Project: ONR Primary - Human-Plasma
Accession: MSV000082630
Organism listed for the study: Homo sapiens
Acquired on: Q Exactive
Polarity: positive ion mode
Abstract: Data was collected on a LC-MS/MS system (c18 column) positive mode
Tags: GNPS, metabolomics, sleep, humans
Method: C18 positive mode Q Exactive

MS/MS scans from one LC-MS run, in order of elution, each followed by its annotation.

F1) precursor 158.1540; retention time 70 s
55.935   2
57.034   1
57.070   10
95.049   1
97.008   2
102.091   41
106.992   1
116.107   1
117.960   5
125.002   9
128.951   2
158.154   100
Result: Likely formula C9H19NO ([M+H]+, ion C9H20NO+).
Fragment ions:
- 158.154 C9H20NO+ (precursor)
- 102.091 C5H12NO+
- 57.070 C4H9+

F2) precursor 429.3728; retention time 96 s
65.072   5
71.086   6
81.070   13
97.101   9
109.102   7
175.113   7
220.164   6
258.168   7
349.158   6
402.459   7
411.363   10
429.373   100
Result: The ion is C29H49O2+.
Fragment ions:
- 429.373 C29H49O2+ (precursor)
- 411.363 C29H47O+
- 109.102 C8H13+
- 97.101 C7H13+
- 81.070 C6H9+
- 71.086 C5H11+

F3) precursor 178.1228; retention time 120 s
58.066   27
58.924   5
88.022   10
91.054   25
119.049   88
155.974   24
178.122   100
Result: The ion is C11H16NO+.
Ranked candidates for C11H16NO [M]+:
- 0.34 (3-formylphenyl)methyl-trimethylazanium, C[N+](C)(C)Cc1cccc(C=O)c1
- 0.27 (2-formylphenyl)methyl-trimethylazanium, C[N+](C)(C)Cc1ccccc1C=O
- 0.16 trimethyl(phenacyl)azanium, C[N+](C)(C)CC(=O)c1ccccc1
- 0.04 (4-formylphenyl)methyl-trimethylazanium, C[N+](C)(C)Cc1ccc(C=O)cc1
- 0.19 something else
Fragment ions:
- 178.122 C11H16NO+ (precursor)
- 119.049 C8H7O+
- 91.054 C7H7+
- 58.066 C3H8N+
